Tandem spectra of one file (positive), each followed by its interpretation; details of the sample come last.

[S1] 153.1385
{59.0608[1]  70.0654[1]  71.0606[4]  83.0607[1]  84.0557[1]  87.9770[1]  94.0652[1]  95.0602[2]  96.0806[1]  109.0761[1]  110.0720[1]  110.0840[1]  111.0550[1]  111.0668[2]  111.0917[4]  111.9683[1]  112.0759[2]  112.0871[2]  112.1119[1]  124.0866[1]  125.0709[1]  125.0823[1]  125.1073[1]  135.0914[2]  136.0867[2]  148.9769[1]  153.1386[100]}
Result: Ion formula C9H17N2+; adduct and structure open. Observed at 11.8 min.
Peaks: 59.0608: C2H7N2+; 70.0654: C4H8N+; 71.0606: C3H7N2+; 83.0607: C4H7N2+; 94.0652: C6H8N+; 95.0602: C5H7N2+; 96.0806: C6H10N+; 109.0761: C6H9N2+; 111.0917: C6H11N2+; 112.1119: C7H14N+; 125.1073: C7H13N2+; 153.1386: C9H17N2+ precursor

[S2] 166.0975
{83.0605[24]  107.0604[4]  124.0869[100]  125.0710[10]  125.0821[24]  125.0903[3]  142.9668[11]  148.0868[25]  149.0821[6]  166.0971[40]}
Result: Ion formula C8H12N3O+; adduct and structure open. Observed at 11.8 min.
Peaks: 83.0605: C4H7N2+; 107.0604: C6H7N2+; 124.0869: C6H10N3+; 125.0710: C6H9N2O+; 148.0868: C8H10N3+; 166.0971: C8H12N3O+ precursor

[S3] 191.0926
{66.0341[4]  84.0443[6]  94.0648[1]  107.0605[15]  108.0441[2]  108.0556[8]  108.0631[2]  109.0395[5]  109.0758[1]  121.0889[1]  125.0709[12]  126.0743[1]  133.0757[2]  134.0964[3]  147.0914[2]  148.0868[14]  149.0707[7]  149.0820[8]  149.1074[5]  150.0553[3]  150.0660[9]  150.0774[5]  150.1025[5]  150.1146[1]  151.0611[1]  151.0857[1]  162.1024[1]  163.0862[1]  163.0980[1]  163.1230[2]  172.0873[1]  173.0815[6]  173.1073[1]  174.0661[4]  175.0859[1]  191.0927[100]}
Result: Ion formula C9H11N4O+; adduct and structure open. Observed at 11.7 min.
Peaks: 66.0341: C4H4N+; 84.0443: C4H6NO+; 94.0648: C6H8N+; 107.0605: C6H7N2+; 108.0441: C6H6NO+; 108.0556: C5H6N3+; 109.0395: C5H5N2O+; 109.0758: C6H9N2+; 125.0709: C6H9N2O+; 133.0757: C8H9N2+; 148.0868: C8H10N3+; 149.0707: C8H9N2O+; 149.0820: C7H9N4+; 150.0660: C7H8N3O+; 151.0857: C8H11N2O+; 163.0980: C8H11N4+; 173.0815: C9H9N4+; 174.0661: C9H8N3O+; 191.0927: C9H11N4O+ precursor

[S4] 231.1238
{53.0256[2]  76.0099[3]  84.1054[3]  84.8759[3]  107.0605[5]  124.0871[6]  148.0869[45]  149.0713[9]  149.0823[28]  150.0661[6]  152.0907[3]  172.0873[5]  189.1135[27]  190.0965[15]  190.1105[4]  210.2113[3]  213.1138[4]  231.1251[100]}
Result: Ion formula C12H15N4O+; adduct and structure open. Observed at 11.8 min.
Peaks: 107.0605: C6H7N2+; 124.0871: C6H10N3+; 148.0869: C8H10N3+; 149.0713: C8H9N2O+; 149.0823: C7H9N4+; 150.0661: C7H8N3O+; 172.0873: C10H10N3+; 189.1135: C10H13N4+; 190.0965: C10H12N3O+; 213.1138: C12H13N4+; 231.1251: C12H15N4O+ precursor

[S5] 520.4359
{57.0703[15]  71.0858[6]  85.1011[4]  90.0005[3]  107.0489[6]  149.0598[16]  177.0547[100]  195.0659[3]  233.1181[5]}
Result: Likely formula C32H54O4 ([M+NH4]+, ion C32H58NO4+). Observed at 10.0 min.
Peaks: 57.0703: C4H9+; 71.0858: C5H11+; 107.0489: C7H7O+; 149.0598: C9H9O2+; 177.0547: C10H9O3+; 233.1181: C14H17O3+

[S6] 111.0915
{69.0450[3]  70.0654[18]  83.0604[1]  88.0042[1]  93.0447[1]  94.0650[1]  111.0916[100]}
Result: Ion formula C6H11N2+; adduct and structure open. Observed at 11.8 min.
Peaks: 69.0450: C3H5N2+; 70.0654: C4H8N+; 83.0604: C4H7N2+; 111.0916: C6H11N2+ precursor

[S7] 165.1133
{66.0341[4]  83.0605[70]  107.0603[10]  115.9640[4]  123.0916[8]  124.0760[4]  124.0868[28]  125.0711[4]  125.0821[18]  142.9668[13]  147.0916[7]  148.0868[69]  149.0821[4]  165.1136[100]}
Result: Ion formula C8H13N4+; adduct and structure open. Observed at 11.8 min.
Peaks: 66.0341: C4H4N+; 83.0605: C4H7N2+; 107.0603: C6H7N2+; 123.0916: C7H11N2+; 124.0868: C6H10N3+; 125.0821: C5H9N4+; 148.0868: C8H10N3+; 149.0821: C7H9N4+; 165.1136: C8H13N4+ precursor

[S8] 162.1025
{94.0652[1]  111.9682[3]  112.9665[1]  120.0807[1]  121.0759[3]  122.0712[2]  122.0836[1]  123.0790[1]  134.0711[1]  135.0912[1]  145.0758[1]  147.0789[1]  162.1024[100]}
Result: Ion formula C9H12N3+; adduct and structure open. Observed at 11.8 min.
Peaks: 94.0652: C6H8N+; 120.0807: C8H10N+; 121.0759: C7H9N2+; 122.0712: C6H8N3+; 122.0836: C7H10N2+•; 123.0790: C6H9N3+•; 134.0711: C7H8N3+; 135.0912: C8H11N2+; 145.0758: C9H9N2+; 147.0789: C8H9N3+•; 162.1024: C9H12N3+ precursor

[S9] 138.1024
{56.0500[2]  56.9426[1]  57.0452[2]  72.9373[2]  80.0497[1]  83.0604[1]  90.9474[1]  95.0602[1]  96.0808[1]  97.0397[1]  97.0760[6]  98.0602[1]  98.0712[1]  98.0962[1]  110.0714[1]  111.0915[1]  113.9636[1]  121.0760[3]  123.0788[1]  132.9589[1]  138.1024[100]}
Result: Ion formula C7H12N3+; adduct and structure open. Observed at 11.8 min.
Peaks: 56.0500: C3H6N+; 57.0452: C2H5N2+; 80.0497: C5H6N+; 83.0604: C4H7N2+; 95.0602: C5H7N2+; 96.0808: C6H10N+; 97.0760: C5H9N2+; 98.0712: C4H8N3+; 98.0962: C6H12N+; 110.0714: C5H8N3+; 111.0915: C6H11N2+; 121.0760: C7H9N2+; 138.1024: C7H12N3+ precursor

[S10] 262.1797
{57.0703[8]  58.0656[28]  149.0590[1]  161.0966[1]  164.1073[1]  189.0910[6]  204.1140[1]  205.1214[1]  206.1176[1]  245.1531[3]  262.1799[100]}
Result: Ion formula C16H24NO2+; adduct and structure open. Observed at 11.8 min.
Peaks: 57.0703: C4H9+; 58.0656: C3H8N+; 164.1073: C10H14NO+; 189.0910: C12H13O2+; 205.1214: C13H17O2+; 206.1176: C12H16NO2+; 245.1531: C16H21O2+; 262.1799: C16H24NO2+ precursor

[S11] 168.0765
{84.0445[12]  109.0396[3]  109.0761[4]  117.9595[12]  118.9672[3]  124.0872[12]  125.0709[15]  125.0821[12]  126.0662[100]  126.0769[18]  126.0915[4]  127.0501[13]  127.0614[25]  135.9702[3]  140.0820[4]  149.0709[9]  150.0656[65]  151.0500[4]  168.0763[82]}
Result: Likely formula C7H9N3O2 ([M+H]+, ion C7H10N3O2+). Observed at 11.7 min.
Peaks: 84.0445: C4H6NO+; 124.0872: C6H10N3+; 125.0709: C6H9N2O+; 126.0662: C5H8N3O+; 127.0501: C5H7N2O2+; 150.0656: C7H8N3O+; 151.0500: C7H7N2O2+; 168.0763: C7H10N3O2+ precursor

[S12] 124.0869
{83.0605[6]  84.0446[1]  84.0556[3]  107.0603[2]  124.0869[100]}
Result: Ion formula C6H10N3+; adduct and structure open. Observed at 11.8 min.
Peaks: 83.0605: C4H7N2+; 84.0556: C3H6N3+; 107.0603: C6H7N2+; 124.0869: C6H10N3+ precursor

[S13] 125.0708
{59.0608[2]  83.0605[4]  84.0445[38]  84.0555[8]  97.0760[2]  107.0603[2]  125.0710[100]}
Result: Ion formula C6H9N2O+; adduct and structure open. Co-elutes with S11, which gives this ion as a fragment: possibly formed in the source. Observed at 11.8 min.
Peaks: 83.0605: C4H7N2+; 84.0445: C4H6NO+; 97.0760: C5H9N2+; 107.0603: C6H7N2+; 125.0710: C6H9N2O+ precursor

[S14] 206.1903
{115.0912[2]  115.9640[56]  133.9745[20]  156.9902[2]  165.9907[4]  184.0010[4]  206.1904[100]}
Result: No confident match or formula. Observed at 10.0 min.

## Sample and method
Sample origin: Rattus
Mass spectrometer: Q Exactive
Preparation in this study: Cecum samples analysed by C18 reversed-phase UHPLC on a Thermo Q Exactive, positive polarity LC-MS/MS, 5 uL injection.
Material: cecum
Method: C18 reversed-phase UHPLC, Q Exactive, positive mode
Project: SEED - Rat Cecum
Accession: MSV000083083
